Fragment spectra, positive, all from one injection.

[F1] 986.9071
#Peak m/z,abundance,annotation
263.2357,6,
575.5012,14,C37H67O4+
601.5184,258,C39H69O4+
603.5349,27,C39H71O4+
629.5510,9,
659.5958,8,
661.6146,6,
685.6098,16,C45H81O4+
687.6274,279,C45H83O4+
689.6434,263,C45H85O4+
713.6434,17,C47H85O4+
715.6604,10,
951.8715,7,
969.8774,54,
983.7637,8,
986.9095,999,precursor
-> [M+NH4]+ of TG 60:3, C63H116O6 (rule-based lipid annotation). Sum composition; the individual chains are not resolved. Observed at 678 s.

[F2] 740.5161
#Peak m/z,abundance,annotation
313.2747,76,C19H37O3+
599.5020,841,C39H67O4+
625.5201,46,
740.5211,999,precursor
-> Ion formula C41H75NO8P+; adduct and structure open. Observed at 733 s.

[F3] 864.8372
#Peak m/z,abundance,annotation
537.5203,35,
563.5378,155,C37H71O3+
565.5521,484,C37H73O3+
577.5170,145,
579.5297,35,
591.5690,999,C39H75O3+
593.5842,121,C39H77O3+
605.5439,46,
619.5988,27,
806.5634,121,
847.8054,129,
864.8333,712,precursor
-> Best ion formula, uncertain: C55H110NO5+. Observed at 672 s.

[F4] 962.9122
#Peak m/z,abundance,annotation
549.4874,42,C35H65O4+
577.5179,254,C37H69O4+
605.5490,12,C39H73O4+
633.5794,7,
661.6104,29,C43H81O4+
663.6270,294,C43H83O4+
689.6420,247,C45H85O4+
691.6562,81,C45H87O4+
717.6756,13,C47H89O4+
945.8864,7,
962.9092,999,precursor
-> [M+NH4]+ of TG 58:1, C61H116O6 (rule-based lipid annotation). Observed at 692 s.

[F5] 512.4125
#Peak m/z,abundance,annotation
88.1124,26,
89.0599,38,C4H9O2+
102.1332,8,
133.0866,75,C6H13O3+
177.1134,20,C8H17O4+
221.1355,19,
239.1512,9,
309.1860,10,
327.2010,281,C14H31O8+
351.1280,13,
430.2306,6,
430.2470,16,
430.2692,12,
495.3837,87,
512.4138,999,precursor
-> Likely formula C26H54O8 ([M+NH4]+, ion C26H58NO8+). Observed at 1025 s.
Structure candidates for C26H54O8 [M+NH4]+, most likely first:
Dodecylheptaglycol, CCCCCCCCCCCCOCCOCCOCCOCCOCCOCCOCCO (14%)
CCCCCCCCCCC(C)OCCOCCOCCOCCOCCOCCOCCO (in silico) (7%)
CCCCCCCC(CCCC)OCCOCCOCCOCCOCCOCCOCCO (6%)
not listed (73%)

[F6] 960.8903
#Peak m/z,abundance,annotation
263.2386,6,
575.5039,279,C37H67O4+
577.5203,12,C37H69O4+
603.5357,53,C39H71O4+
631.5664,21,C41H75O4+
659.5945,34,C43H79O4+
661.6119,126,C43H81O4+
663.6283,293,C43H83O4+
687.6287,220,C45H83O4+
689.6442,77,C45H85O4+
943.8644,12,C61H115O6+
957.8220,8,
960.8937,999,precursor
-> Level 3: TG 58:2 | C61H114O6 | [M+NH4]+. Sum composition; the individual chains are not resolved. Observed at 677 s.

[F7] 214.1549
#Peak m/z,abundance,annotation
70.0700,27,
84.0806,36,
85.0401,95,C3H5N2O+
95.0882,38,
101.1027,23,
113.0352,404,C4H5N2O2+
113.9489,24,
127.0868,154,C6H11N2O+
131.0821,52,C5H11N2O2+
153.9819,28,
155.0807,284,C7H11N2O2+
155.1040,21,
155.1163,21,
172.0948,30,
173.1223,22,
197.1290,999,C10H17N2O2+
214.1558,570,precursor
-> Best ion formula, uncertain: C10H20N3O2+. Observed at 1105 s.

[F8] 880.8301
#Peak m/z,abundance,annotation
495.4392,16,
523.4703,21,C33H63O4+
551.5016,196,C35H67O4+
579.5328,498,C37H71O4+
593.5518,26,C38H73O4+
607.5640,513,C39H75O4+
635.5956,43,C41H79O4+
663.6308,12,
880.8293,999,precursor
-> Lipid: TG 52:0 (C55H106O6, [M+NH4]+). Observed at 661 s.

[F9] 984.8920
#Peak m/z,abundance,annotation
599.5005,192,C39H67O4+
601.5160,34,C39H69O4+
627.5352,10,
661.6124,15,C43H81O4+
683.5950,7,
685.6121,50,C45H81O4+
687.6251,340,C45H83O4+
689.6387,21,
949.8550,12,
967.8641,126,C63H115O6+
984.8911,999,precursor
-> Level 3: TG 60:4 | C63H114O6 | [M+NH4]+. Observed at 667 s.

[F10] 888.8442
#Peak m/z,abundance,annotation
537.5170,115,
561.5244,90,C37H69O3+
563.5379,134,C37H71O3+
565.5576,788,C37H73O3+
587.5361,248,
589.5109,108,C37H67NO4+•
589.5524,799,C39H73O3+
591.5710,922,C39H75O3+
593.5886,302,C39H77O3+
601.5095,230,
603.5314,328,C39H71O4+
605.5453,124,
615.5678,999,C41H75O3+
617.5820,155,
629.5439,99,
631.5531,150,C40H73NO4+•
853.8818,135,
856.8231,243,
871.8063,642,C57H107O5+
871.8843,86,
871.9212,88,
885.7802,90,
-> Best ion formula, uncertain: C57H110NO5+. Observed at 662 s.

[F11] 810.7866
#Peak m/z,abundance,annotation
184.0732,59,
537.5237,999,C35H69O3+
551.5027,137,
565.5548,53,C37H73O3+
793.7632,102,C51H101O5+
810.7894,268,precursor
-> Best ion formula, uncertain: C51H104NO5+. Observed at 656 s.

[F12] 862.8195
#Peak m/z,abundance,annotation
537.5248,32,
561.5227,140,C37H69O3+
563.5383,438,C37H71O3+
565.5525,663,
575.5011,149,
577.5174,80,C37H69O4+
589.5543,999,C39H73O3+
591.5665,119,
603.5316,72,
845.7936,154,
862.8170,987,precursor
-> Tentative: TG O-52:2 (C55H104O5, [M+NH4]+). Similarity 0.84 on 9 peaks. Observed at 659 s.

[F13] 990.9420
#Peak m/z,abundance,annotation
577.5180,189,C37H69O4+
605.5496,87,C39H73O4+
633.5759,9,
661.6070,10,
663.6277,16,C43H83O4+
689.6430,78,C45H85O4+
691.6604,284,C45H87O4+
717.6740,199,C47H89O4+
719.6925,19,C47H91O4+
745.7090,7,
973.9213,6,
990.9406,999,precursor
-> Level 3: TG 60:1 | C63H120O6 | [M+NH4]+. Sum composition; the individual chains are not resolved. Observed at 709 s.

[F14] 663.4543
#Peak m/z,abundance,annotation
88.1127,10,
102.1275,23,
327.0782,10,
383.1412,25,C22H24O4P+
439.2043,82,C26H32O4P+
495.2635,290,C30H40O4P+
525.8914,11,
526.8899,7,
551.3273,250,C34H48O4P+
562.3999,66,
576.4164,109,
607.3883,277,C38H56O4P+
663.4515,999,precursor
-> [M+H]+ of C42H63O4P. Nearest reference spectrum Tris(2,4-di-tert-butylphenyl)phosphate, CC(C)(C)c1ccc(OP(=O)(Oc2ccc(C(C)(C)C)cc2C(C)(C)C)Oc2ccc(C(C)(C)C)cc2C(C)(C)C)c(C(C)(C)C)c1; the fit is partial, so an isomer is as likely. Compound class: Organic phosphoric acids and derivatives. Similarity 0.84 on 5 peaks. Observed at 887 s.

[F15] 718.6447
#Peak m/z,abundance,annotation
135.1183,33,
161.1378,21,
184.0746,85,
243.2075,29,
257.2233,37,
369.3520,999,C27H45+
577.5044,90,
577.5213,54,
603.5192,52,
603.5386,48,
611.2672,44,
611.3055,23,
718.6461,427,precursor
-> Level 3: CE 22:4 | C49H80O2 | [M+NH4]+. Observed at 653 s.

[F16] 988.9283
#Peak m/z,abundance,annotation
575.5020,11,
577.5186,70,C37H69O4+
603.5325,113,C39H71O4+
605.5487,71,C39H73O4+
631.5707,15,C41H75O4+
633.5789,10,
659.6010,14,C43H79O4+
661.6129,32,C43H81O4+
687.6295,77,C45H83O4+
689.6434,315,C45H85O4+
691.6584,18,C45H87O4+
715.6575,87,C47H87O4+
717.6704,10,
971.9020,15,C63H119O6+
988.9250,999,precursor
-> [M+NH4]+ of TG 60:2, C63H118O6 (rule-based lipid annotation). Observed at 688 s.

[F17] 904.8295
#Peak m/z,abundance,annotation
575.4998,175,
577.5167,101,C37H69O4+
579.5297,27,
603.5306,695,
605.5461,756,
607.5618,311,
631.5621,226,
633.5764,42,
887.7997,43,
904.8254,999,precursor
-> Level 3: TG 54:2 | C57H106O6 | [M+NH4]+. Sum composition; the individual chains are not resolved. Observed at 650 s.

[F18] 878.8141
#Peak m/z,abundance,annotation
239.2374,21,
265.2534,26,
549.4879,67,C35H65O4+
551.5033,90,C35H67O4+
577.5173,969,C37H69O4+
579.5325,939,C37H71O4+
605.5486,931,C39H73O4+
607.5635,107,C39H75O4+
861.7866,52,C55H105O6+
876.0071,33,
878.8140,999,precursor
-> [M+NH4]+ of TG 52:1, C55H104O6 (rule-based lipid annotation). Sum composition; the individual chains are not resolved. Observed at 648 s.

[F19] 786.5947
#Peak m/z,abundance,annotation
184.0735,147,C5H15NO4P+
645.4814,19,
727.4716,10,
743.4605,7,
784.0800,6,
786.5981,999,precursor
-> Fragments are those of a phosphatidylcholine. Mass fits PC 36:2, C44H84NO8P, as [M+H]+. Sum composition; the individual chains are not resolved. Observed at 801 s.

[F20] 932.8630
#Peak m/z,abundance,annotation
263.2358,7,
547.4700,41,C35H63O4+
549.4854,8,
575.5016,152,C37H67O4+
577.5178,20,C37H69O4+
603.5329,168,C39H71O4+
605.5458,40,
607.5640,12,C39H75O4+
631.5629,134,C41H75O4+
633.5797,218,C41H77O4+
635.5950,227,C41H79O4+
659.5947,151,C43H79O4+
661.6117,78,C43H81O4+
687.6262,24,C45H83O4+
689.6439,5,
915.8327,15,C59H111O6+
929.8772,8,
932.8606,999,precursor
-> Lipid: TG 56:2 (C59H110O6, [M+NH4]+). Only the total of carbons and double bonds is known. Observed at 663 s.

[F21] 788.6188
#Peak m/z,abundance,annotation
184.0726,165,C5H15NO4P+
185.0756,12,
603.5340,19,C39H71O4+
647.5009,41,C36H72O7P+
729.4808,8,
745.4717,10,
788.6144,999,precursor
-> phosphatidylcholine; PC 36:1; C44H86NO8P; [M+H]+. Observed at 725 s.

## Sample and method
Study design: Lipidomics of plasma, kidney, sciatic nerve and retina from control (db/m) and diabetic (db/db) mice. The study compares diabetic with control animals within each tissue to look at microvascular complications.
Run type: pooled QC
Title: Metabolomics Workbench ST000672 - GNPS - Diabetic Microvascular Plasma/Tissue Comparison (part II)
